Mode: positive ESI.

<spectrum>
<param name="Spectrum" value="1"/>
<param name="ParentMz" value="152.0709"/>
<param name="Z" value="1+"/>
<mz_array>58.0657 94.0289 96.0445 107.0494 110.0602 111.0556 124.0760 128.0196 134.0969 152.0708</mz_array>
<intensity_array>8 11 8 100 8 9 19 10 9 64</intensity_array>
<assignment>"" "C5H4NO+ loss of C3H6O" "C5H6NO+ loss of C3H4O" "C7H7O+ loss of CH3NO" "C6H8NO+ loss of C2H2O" "" "C7H10NO+ loss of CO" "" "" "C8H10NO2+ precursor"</assignment>
</spectrum>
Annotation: The ion is C8H10NO2+. RT 0.6 min.

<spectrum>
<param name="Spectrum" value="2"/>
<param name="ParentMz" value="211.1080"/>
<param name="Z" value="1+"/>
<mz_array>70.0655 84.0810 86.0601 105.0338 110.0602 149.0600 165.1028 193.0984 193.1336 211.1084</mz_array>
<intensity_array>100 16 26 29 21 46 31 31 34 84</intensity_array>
<assignment>"C4H8N+" "C5H10N+" "C4H8NO+" "C7H5O+" "C6H8NO+" "C9H9O2+ loss of CH6N2O" "C9H13N2O+ loss of CH2O2" "C10H13N2O2+ loss of H2O" "" "C10H15N2O3+ precursor"</assignment>
</spectrum>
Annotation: The ion is C10H15N2O3+. RT 0.6 min.

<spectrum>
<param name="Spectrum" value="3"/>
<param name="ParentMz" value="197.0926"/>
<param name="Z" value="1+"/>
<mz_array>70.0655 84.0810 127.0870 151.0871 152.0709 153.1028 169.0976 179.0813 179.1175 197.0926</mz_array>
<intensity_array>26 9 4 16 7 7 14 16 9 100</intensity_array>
<assignment>"C4H8N+" "C5H10N+" "C6H11N2O+ loss of C3H2O2" "C8H11N2O+ loss of CH2O2" "C8H10NO2+ loss of CH3NO" "C8H13N2O+ loss of CO2" "C8H13N2O2+ loss of CO" "C9H11N2O2+ loss of H2O" "" "C9H13N2O3+ precursor"</assignment>
</spectrum>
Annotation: The ion is C9H13N2O3+. RT 0.6 min.

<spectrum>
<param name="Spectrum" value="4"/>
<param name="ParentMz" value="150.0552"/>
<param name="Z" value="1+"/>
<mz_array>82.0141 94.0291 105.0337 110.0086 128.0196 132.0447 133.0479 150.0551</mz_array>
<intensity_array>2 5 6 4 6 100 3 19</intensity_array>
<assignment>"" "C5H4NO+ loss of C3H4O" "C7H5O+ loss of CH3NO" "" "" "C8H6NO+ loss of H2O" "" "C8H8NO2+ precursor"</assignment>
</spectrum>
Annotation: The ion is C8H8NO2+. RT 0.6 min.

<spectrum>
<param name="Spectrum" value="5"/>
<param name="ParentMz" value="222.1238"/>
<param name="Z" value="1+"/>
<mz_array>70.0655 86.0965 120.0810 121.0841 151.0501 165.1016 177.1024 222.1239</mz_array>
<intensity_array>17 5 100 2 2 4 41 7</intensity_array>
<assignment>"C4H8N+" "C5H12N+" "C8H10N+" "" "" "C9H13N2O+ loss of C2H3NO" "C10H13N2O+ loss of CH3NO" "C11H16N3O2+ precursor"</assignment>
</spectrum>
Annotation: The ion is C11H16N3O2+. Likely class: Carboxylic acids and derivatives. RT 0.6 min.

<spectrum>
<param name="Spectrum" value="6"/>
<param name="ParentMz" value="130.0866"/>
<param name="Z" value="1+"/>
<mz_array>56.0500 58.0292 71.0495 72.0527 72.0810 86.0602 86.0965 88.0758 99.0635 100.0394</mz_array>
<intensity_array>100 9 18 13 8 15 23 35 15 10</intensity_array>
<assignment>"C3H6N+ loss of C3H6O2" "C2H4NO+ loss of C4H8O" "C4H7O+ loss of C2H5NO" "" "C4H10N+ loss of C2H2O2" "C4H8NO+ loss of C2H4O" "C5H12N+ loss of CO2" "C4H10NO+ loss of C2H2O" "" "C4H6NO2+ loss of C2H6"</assignment>
</spectrum>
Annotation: Likely formula C6H11NO2 ([M+H]+, ion C6H12NO2+). RT 0.6 min.

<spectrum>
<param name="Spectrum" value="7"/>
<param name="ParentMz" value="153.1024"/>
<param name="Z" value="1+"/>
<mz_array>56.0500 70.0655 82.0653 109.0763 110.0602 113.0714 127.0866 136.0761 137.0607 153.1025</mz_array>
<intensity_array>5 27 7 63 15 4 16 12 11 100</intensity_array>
<assignment>"C3H6N+ loss of C5H7NO" "C4H8N+ loss of C4H5NO" "C5H8N+ loss of C3H5NO" "C6H9N2+ loss of C2H4O" "C6H8NO+ loss of C2H5N" "C5H9N2O+ loss of C3H4" "C6H11N2O+ loss of C2H2" "C8H10NO+ loss of NH3" "" "C8H13N2O+ precursor"</assignment>
</spectrum>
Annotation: The ion is C8H13N2O+. RT 0.6 min.

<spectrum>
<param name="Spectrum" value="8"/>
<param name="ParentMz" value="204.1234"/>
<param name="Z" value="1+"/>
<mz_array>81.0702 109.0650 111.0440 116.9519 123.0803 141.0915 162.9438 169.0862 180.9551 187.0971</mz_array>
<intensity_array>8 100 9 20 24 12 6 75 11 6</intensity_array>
<assignment>"C6H9+" "C7H9O+ loss of C2H9NO3" "C6H7O2+ loss of C3H11NO2" "" "C8H11O+ loss of CH7NO3" "C8H13O2+ loss of CH5NO2" "" "C9H13O3+ loss of H2O + NH3" "" "C9H15O4+ loss of NH3"</assignment>
</spectrum>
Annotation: Likely formula C9H14O4 ([M+NH4]+, ion C9H18NO4+). RT 0.6 min.

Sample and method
Source: Homo sapiens
MS platform: Q Exactive
Run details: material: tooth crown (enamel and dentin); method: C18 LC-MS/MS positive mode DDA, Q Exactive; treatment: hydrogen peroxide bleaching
Title: phase 3 300 human teeth samples
